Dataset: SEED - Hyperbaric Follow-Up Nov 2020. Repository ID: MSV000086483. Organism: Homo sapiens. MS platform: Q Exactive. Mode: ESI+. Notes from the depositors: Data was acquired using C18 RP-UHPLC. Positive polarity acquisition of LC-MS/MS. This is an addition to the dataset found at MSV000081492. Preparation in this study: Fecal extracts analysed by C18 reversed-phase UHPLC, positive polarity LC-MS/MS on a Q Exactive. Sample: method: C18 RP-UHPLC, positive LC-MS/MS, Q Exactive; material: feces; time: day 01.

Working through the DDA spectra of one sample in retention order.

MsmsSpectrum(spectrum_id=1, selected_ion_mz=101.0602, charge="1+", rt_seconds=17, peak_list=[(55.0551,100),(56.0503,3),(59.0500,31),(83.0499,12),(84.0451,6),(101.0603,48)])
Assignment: Ion C5H9O2+, likely [M+H]+ of C5H8O2; structure open.
Peak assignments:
  m/z 55.0551 C4H7+ (loss of CH2O2)
  m/z 59.0500 C3H7O+ (loss of C2H2O)
  m/z 83.0499 C5H7O+ (loss of H2O)
  m/z 101.0603 C5H9O2+ precursor
Chance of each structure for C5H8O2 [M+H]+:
  0.44 5-valerolactone, O=C1CCCCO1
  0.05 Gamma-Valerolactone, CC1CCC(=O)O1
  0.51 something else

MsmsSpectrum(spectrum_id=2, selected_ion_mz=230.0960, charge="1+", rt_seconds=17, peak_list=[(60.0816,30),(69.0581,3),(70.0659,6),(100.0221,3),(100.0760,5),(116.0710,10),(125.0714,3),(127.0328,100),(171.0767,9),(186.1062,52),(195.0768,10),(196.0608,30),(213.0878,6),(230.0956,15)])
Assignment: Ion formula C9H16N3O2S+; adduct and structure open. Class: Carboxylic acids and derivatives.
Peak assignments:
  m/z 60.0816 C3H10N+
  m/z 70.0659 C4H8N+
  m/z 100.0760 C5H10NO+
  m/z 116.0710 C5H10NO2+
  m/z 127.0328 C5H7N2S+
  m/z 186.1062 C8H16N3S+ (loss of CO2)
  m/z 230.0956 C9H16N3O2S+ precursor

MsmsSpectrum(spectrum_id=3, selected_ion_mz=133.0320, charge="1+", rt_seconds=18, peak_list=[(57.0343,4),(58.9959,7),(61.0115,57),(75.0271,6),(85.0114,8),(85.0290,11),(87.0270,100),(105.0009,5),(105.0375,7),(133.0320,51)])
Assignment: Ion C5H9O2S+, likely [M+H]+ of C5H8O2S; structure open. Class: Lactones.
Peak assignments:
  m/z 57.0343 C3H5O+ (loss of C2H4OS)
  m/z 58.9959 C2H3S+ (loss of C3H6O2)
  m/z 61.0115 C2H5S+ (loss of C3H4O2)
  m/z 75.0271 C3H7S+ (loss of C2H2O2)
  m/z 85.0114 C4H5S+ (loss of CH4O2)
  m/z 85.0290 C4H5O2+ (loss of CH4S)
  m/z 87.0270 C4H7S+ (loss of CH2O2)
  m/z 105.0009 C3H5O2S+ (loss of C2H4)
  m/z 105.0375 C4H9OS+ (loss of CO)
  m/z 133.0320 C5H9O2S+ precursor
Chance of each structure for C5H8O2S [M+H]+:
  0.42 3-methylsulfanyloxolan-2-one, CSC1CCOC1=O
  0.58 something else

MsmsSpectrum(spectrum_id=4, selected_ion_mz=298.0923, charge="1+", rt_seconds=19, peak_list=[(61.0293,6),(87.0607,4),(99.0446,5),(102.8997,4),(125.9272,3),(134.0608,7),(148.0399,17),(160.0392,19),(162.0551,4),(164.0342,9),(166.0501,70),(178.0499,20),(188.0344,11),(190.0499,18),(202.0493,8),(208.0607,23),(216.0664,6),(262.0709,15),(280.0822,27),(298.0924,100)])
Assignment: Ion formula C13H16NO7+; adduct and structure open.
Peak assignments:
  m/z 61.0293 C2H5O2+
  m/z 99.0446 C5H7O2+
  m/z 134.0608 C8H8NO+
  m/z 148.0399 C8H6NO2+
  m/z 160.0392 C9H6NO2+
  m/z 162.0551 C9H8NO2+
  m/z 164.0342 C8H6NO3+
  m/z 166.0501 C8H8NO3+
  m/z 178.0499 C9H8NO3+
  m/z 188.0344 C10H6NO3+
  m/z 190.0499 C10H8NO3+
  m/z 208.0607 C10H10NO4+ (loss of C3H6O3)
  m/z 216.0664 C12H10NO3+ (loss of CH6O4)
  m/z 262.0709 C13H12NO5+ (loss of 2 H2O)
  m/z 280.0822 C13H14NO6+ (loss of H2O)
  m/z 298.0924 C13H16NO7+ precursor

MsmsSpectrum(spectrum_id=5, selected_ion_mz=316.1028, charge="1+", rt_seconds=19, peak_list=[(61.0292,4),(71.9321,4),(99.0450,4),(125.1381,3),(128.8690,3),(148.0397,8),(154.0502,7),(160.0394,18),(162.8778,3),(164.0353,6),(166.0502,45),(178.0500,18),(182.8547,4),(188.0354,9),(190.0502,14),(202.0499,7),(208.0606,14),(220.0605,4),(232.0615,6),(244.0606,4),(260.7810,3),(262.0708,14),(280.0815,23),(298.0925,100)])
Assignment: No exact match. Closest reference: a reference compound, O=C(O)c1ccc(O)c(NCC(O)C(O)C(O)CO)c1 ([M+H]+ 288.1078), shifted by +27.9949 (+CO). 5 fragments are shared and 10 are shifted. Ion C13H18NO8+, neutral C13H17NO8. The link is tentative.
Peak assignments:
  m/z 99.0450 C5H7O2+
  m/z 148.0397 C8H6NO2+
  m/z 154.0502 C7H8NO3+
  m/z 164.0353 C8H6NO3+
  m/z 166.0502 C8H8NO3+
  m/z 178.0500 C9H8NO3+
  m/z 190.0502 C10H8NO3+
  m/z 202.0499 C11H8NO3+
  m/z 208.0606 C10H10NO4+
  m/z 220.0605 C11H10NO4+ (loss of C2H8O4)
  m/z 232.0615 C12H10NO4+ (loss of CH8O4)
  m/z 244.0606 C13H10NO4+ (loss of H8O4)
  m/z 262.0708 C13H12NO5+ (loss of 3 H2O)
  m/z 280.0815 C13H14NO6+ (loss of 2 H2O)
  m/z 298.0925 C13H16NO7+ (loss of H2O)

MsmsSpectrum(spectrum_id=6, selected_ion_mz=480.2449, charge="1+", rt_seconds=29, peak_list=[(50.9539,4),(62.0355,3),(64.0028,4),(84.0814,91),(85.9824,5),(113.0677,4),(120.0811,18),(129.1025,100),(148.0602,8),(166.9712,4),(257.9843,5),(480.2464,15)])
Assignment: Ion formula C22H34N5O7+; adduct and structure open. Class: Polypeptides.
Peak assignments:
  m/z 84.0814 C5H10N+
  m/z 120.0811 C8H10N+
  m/z 129.1025 C6H13N2O+
  m/z 148.0602 C5H10NO4+
  m/z 480.2464 C22H34N5O7+ precursor

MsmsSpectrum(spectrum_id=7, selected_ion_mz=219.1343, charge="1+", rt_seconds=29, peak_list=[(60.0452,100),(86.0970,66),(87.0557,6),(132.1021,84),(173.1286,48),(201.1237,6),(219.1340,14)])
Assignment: Serylleucine, C9H18N2O4, [M+H]+, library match (level 2). SMILES C(N)(CO)C(=O)NC(CC(C)C)C(=O)O Isomers are not excluded. Compound class: Organic acids and derivatives > Carboxylic acids and derivatives.
Peak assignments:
  m/z 60.0452 C2H6NO+
  m/z 86.0970 C5H12N+
  m/z 87.0557 C3H7N2O+
  m/z 132.1021 C6H14NO2+ (loss of C3H5NO2)
  m/z 173.1286 C8H17N2O2+ (loss of CH2O2)
  m/z 201.1237 C9H17N2O3+ (loss of H2O)
  m/z 219.1340 C9H19N2O4+ precursor

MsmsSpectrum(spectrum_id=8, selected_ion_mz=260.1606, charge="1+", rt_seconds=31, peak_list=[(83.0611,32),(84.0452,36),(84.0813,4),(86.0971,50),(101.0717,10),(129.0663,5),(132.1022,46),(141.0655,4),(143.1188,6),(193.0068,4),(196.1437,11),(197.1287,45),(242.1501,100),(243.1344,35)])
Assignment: Ion C11H22N3O4+, likely [M+H]+ of C11H21N3O4; structure open. Class: Carboxylic acids and derivatives.
Peak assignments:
  m/z 83.0611 C4H7N2+
  m/z 84.0452 C4H6NO+
  m/z 86.0971 C5H12N+
  m/z 101.0717 C4H9N2O+
  m/z 129.0663 C5H9N2O2+
  m/z 132.1022 C6H14NO2+
  m/z 141.0655 C6H9N2O2+
  m/z 143.1188 C7H15N2O+
  m/z 197.1287 C10H17N2O2+ (loss of CH5NO2)
  m/z 242.1501 C11H20N3O3+ (loss of H2O)
  m/z 243.1344 C11H19N2O4+ (loss of NH3)
Chance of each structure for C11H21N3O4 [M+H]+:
  0.10 Gln-Ile, CCC(C)C(NC(=O)C(N)CCC(N)=O)C(=O)O
  0.06 Gln-Leu, CC(C)CC(NC(=O)C(N)CCC(N)=O)C(=O)O
  0.84 something else

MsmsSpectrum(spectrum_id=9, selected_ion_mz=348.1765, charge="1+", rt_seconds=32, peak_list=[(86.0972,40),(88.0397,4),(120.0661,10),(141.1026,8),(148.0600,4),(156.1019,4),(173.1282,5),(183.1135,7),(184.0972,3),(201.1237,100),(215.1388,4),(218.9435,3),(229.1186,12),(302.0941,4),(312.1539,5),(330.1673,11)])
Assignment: Ion C14H26N3O7+, likely [M+H]+ of C14H25N3O7; structure open.
Peak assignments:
  m/z 86.0972 C5H12N+
  m/z 88.0397 C3H6NO2+
  m/z 120.0661 C4H10NO3+
  m/z 141.1026 C7H13N2O+
  m/z 156.1019 C8H14NO2+
  m/z 173.1282 C8H17N2O2+
  m/z 183.1135 C9H15N2O2+
  m/z 201.1237 C9H17N2O3+
  m/z 229.1186 C10H17N2O4+
  m/z 330.1673 C14H24N3O6+ (loss of H2O)
Chance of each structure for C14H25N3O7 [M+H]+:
  0.19 Asp-Leu-Thr, CC(C)CC(NC(=O)C(N)CC(=O)O)C(=O)NC(C(=O)O)C(C)O
  0.13 Asp-Ile-Thr, CCC(C)C(NC(=O)C(N)CC(=O)O)C(=O)NC(C(=O)O)C(C)O
  0.68 something else

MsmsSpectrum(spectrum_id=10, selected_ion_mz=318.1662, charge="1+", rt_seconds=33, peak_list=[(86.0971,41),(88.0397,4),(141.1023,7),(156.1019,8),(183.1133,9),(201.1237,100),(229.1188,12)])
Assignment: Ion C13H24N3O6+, likely [M+H]+ of C13H23N3O6; structure open. Class: Polypeptides.
Peak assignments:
  m/z 86.0971 C5H12N+
  m/z 141.1023 C7H13N2O+
  m/z 156.1019 C8H14NO2+
  m/z 183.1133 C9H15N2O2+
  m/z 201.1237 C9H17N2O3+
  m/z 229.1188 C10H17N2O4+ (loss of C3H7NO2)
Chance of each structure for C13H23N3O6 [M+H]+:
  0.12 Asp-Ile-Ala, CCC(C)C(NC(=O)C(N)CC(=O)O)C(=O)NC(C)C(=O)O
  0.11 Asp-Leu-Ala, CC(C)CC(NC(=O)C(N)CC(=O)O)C(=O)NC(C)C(=O)O
  0.77 something else

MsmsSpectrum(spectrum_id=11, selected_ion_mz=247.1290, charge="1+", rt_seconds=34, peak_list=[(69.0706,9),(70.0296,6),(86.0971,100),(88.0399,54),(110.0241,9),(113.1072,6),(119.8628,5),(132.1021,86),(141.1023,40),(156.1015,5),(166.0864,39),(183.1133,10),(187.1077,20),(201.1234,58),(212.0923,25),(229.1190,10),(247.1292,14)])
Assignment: Tentative: aspartylleucine (C10H18N2O5, [M+H]+), CC(C)CC(NC(=O)C(N)CC(=O)O)C(=O)O, or a close isomer. Class: Organic acids and derivatives / Carboxylic acids and derivatives.
Peak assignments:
  m/z 69.0706 C5H9+
  m/z 70.0296 C3H4NO+
  m/z 86.0971 C5H12N+
  m/z 88.0399 C3H6NO2+
  m/z 110.0241 C5H4NO2+
  m/z 113.1072 C6H13N2+
  m/z 132.1021 C6H14NO2+
  m/z 141.1023 C7H13N2O+
  m/z 156.1015 C8H14NO2+ (loss of C2H5NO3)
  m/z 166.0864 C9H12NO2+ (loss of CH7NO3)
  m/z 183.1133 C9H15N2O2+ (loss of CH2O2 + H2O)
  m/z 187.1077 C8H15N2O3+ (loss of C2H4O2)
  m/z 201.1234 C9H17N2O3+ (loss of CH2O2)
  m/z 212.0923 C10H14NO4+ (loss of H2O + NH3)
  m/z 229.1190 C10H17N2O4+ (loss of H2O)
  m/z 247.1292 C10H19N2O5+ precursor

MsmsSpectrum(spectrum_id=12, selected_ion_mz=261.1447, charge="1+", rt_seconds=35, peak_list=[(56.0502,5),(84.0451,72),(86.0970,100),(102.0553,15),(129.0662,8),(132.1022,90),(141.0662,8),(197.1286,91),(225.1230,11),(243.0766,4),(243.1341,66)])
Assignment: Ion C11H21N2O5+, likely [M+H]+ of C11H20N2O5; structure open. Class: Carboxylic acids and derivatives.
Peak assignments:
  m/z 56.0502 C3H6N+
  m/z 84.0451 C4H6NO+
  m/z 86.0970 C5H12N+
  m/z 102.0553 C4H8NO2+
  m/z 129.0662 C5H9N2O2+
  m/z 132.1022 C6H14NO2+
  m/z 141.0662 C6H9N2O2+
  m/z 197.1286 C10H17N2O2+ (loss of CH2O2 + H2O)
  m/z 243.1341 C11H19N2O4+ (loss of H2O)
Chance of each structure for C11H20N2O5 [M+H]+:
  0.43 glutamylisoleucine, CCC(C)C(NC(=O)C(N)CCC(=O)O)C(=O)O
  0.03 Glu-Leu, CC(C)CC(NC(=O)C(N)CCC(=O)O)C(=O)O
  0.03 gamma-Glu-Ile, CCC(C)C(NC(=O)CCC(N)C(=O)O)C(=O)O
  0.51 something else

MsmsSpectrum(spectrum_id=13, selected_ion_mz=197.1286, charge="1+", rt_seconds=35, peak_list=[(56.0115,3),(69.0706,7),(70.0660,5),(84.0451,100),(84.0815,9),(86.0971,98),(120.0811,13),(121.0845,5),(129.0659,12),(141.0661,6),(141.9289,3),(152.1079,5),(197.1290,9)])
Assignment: Ion formula C10H17N2O2+; adduct and structure open. Class: Carboxylic acids and derivatives.
Peak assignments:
  m/z 69.0706 C5H9+
  m/z 70.0660 C4H8N+
  m/z 84.0451 C4H6NO+
  m/z 84.0815 C5H10N+
  m/z 86.0971 C5H12N+
  m/z 120.0811 C8H10N+ (loss of C2H7NO2)
  m/z 129.0659 C5H9N2O2+ (loss of C5H8)
  m/z 141.0661 C6H9N2O2+ (loss of C4H8)
  m/z 152.1079 C9H14NO+ (loss of CH3NO)
  m/z 197.1290 C10H17N2O2+ precursor

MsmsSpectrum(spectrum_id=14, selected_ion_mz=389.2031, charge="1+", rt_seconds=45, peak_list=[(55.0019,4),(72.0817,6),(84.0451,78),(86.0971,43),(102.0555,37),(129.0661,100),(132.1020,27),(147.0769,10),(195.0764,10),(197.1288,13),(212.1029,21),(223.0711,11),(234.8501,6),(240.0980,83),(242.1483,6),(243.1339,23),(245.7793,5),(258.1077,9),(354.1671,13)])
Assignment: Ion C16H29N4O7+, likely [M+H]+ of C16H28N4O7; structure open.
Peak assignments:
  m/z 72.0817 C4H10N+
  m/z 84.0451 C4H6NO+
  m/z 86.0971 C5H12N+
  m/z 102.0555 C4H8NO2+
  m/z 129.0661 C5H9N2O2+
  m/z 132.1020 C6H14NO2+
  m/z 147.0769 C5H11N2O3+
  m/z 195.0764 C9H11N2O3+
  m/z 197.1288 C10H17N2O2+
  m/z 212.1029 C9H14N3O3+
  m/z 240.0980 C10H14N3O4+
  m/z 243.1339 C11H19N2O4+
  m/z 354.1671 C16H24N3O6+ (loss of H2O + NH3)

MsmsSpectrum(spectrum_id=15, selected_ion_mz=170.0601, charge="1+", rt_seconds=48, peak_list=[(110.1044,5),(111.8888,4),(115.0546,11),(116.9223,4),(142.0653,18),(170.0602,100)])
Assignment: Ion formula C11H8NO+; adduct and structure open.
Peak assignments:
  m/z 115.0546 C9H7+ (loss of C2HNO)
  m/z 142.0653 C10H8N+ (loss of CO)
  m/z 170.0602 C11H8NO+ precursor
Chance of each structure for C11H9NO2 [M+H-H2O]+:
  0.30 Indoleacrylic acid, O=C(O)C=Cc1c[nH]c2ccccc12
  0.70 something else

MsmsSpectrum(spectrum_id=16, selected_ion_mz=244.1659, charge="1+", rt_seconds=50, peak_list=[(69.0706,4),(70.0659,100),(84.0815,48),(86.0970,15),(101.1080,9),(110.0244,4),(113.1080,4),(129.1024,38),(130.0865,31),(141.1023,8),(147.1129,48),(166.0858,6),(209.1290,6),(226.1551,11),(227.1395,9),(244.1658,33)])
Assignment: Ion C11H22N3O3+, likely [M+H]+ of C11H21N3O3; structure open. Class: Carboxylic acids and derivatives.
Peak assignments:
  m/z 69.0706 C5H9+
  m/z 70.0659 C4H8N+
  m/z 84.0815 C5H10N+
  m/z 86.0970 C5H12N+
  m/z 101.1080 C5H13N2+
  m/z 110.0244 C5H4NO2+
  m/z 113.1080 C6H13N2+
  m/z 129.1024 C6H13N2O+
  m/z 130.0865 C6H12NO2+
  m/z 141.1023 C7H13N2O+
  m/z 147.1129 C6H15N2O2+ (loss of C5H7NO)
  m/z 166.0858 C9H12NO2+ (loss of C2H10N2O)
  m/z 209.1290 C11H17N2O2+ (loss of H2O + NH3)
  m/z 226.1551 C11H20N3O2+ (loss of H2O)
  m/z 227.1395 C11H19N2O3+ (loss of NH3)
  m/z 244.1658 C11H22N3O3+ precursor
Chance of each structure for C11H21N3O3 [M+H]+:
  0.16 Lysylproline, NCCCCC(N)C(=O)N1CCCC1C(=O)O
  0.14 prolyllysine, NCCCCC(NC(=O)C1CCCN1)C(=O)O
  0.70 something else

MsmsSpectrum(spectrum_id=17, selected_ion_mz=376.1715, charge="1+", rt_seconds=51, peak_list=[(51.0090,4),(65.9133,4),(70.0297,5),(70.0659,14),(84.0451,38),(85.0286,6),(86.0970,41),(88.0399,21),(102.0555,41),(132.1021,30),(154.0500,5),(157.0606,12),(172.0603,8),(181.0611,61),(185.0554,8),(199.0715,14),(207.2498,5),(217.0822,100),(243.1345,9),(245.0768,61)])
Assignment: Ion C15H26N3O8+, likely [M+H]+ of C15H25N3O8; structure open. Class: Polypeptides.
Peak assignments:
  m/z 70.0297 C3H4NO+
  m/z 70.0659 C4H8N+
  m/z 84.0451 C4H6NO+
  m/z 85.0286 C4H5O2+
  m/z 86.0970 C5H12N+
  m/z 88.0399 C3H6NO2+
  m/z 102.0555 C4H8NO2+
  m/z 132.1021 C6H14NO2+
  m/z 154.0500 C7H8NO3+
  m/z 157.0606 C6H9N2O3+
  m/z 172.0603 C7H10NO4+
  m/z 181.0611 C8H9N2O3+
  m/z 185.0554 C7H9N2O4+
  m/z 199.0715 C8H11N2O4+
  m/z 217.0822 C8H13N2O5+
  m/z 243.1345 C11H19N2O4+
  m/z 245.0768 C9H13N2O6+
Chance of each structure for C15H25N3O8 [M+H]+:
  0.10 Asp-Glu-Leu, CC(C)CC(NC(=O)C(CCC(=O)O)NC(=O)C(N)CC(=O)O)C(=O)O
  0.07 Asp-Glu-Ile, CCC(C)C(NC(=O)C(CCC(=O)O)NC(=O)C(N)CC(=O)O)C(=O)O
  0.04 Glu-Asp-Ile, CCC(C)C(NC(=O)C(CC(=O)O)NC(=O)C(N)CCC(=O)O)C(=O)O
  0.79 something else

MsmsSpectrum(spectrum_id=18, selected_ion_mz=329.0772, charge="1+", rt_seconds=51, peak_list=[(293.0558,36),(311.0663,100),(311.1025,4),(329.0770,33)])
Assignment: Ion C16H13N2O6+, likely [M+H]+ of C16H12N2O6; structure open.
Peak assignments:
  m/z 293.0558 C16H9N2O4+ (loss of 2 H2O)
  m/z 311.0663 C16H11N2O5+ (loss of H2O)
  m/z 329.0770 C16H13N2O6+ precursor
Chance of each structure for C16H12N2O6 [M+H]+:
  0.38 Actinocin, Cc1c2oc3c(C)ccc(C(=O)O)c3nc-2c(C(=O)O)c(N)c1=O
  0.04 Cc1cc(N=Nc2ccc(C(=O)O)c(C(=O)O)c2)ccc1C(=O)O (in silico)
  0.58 something else
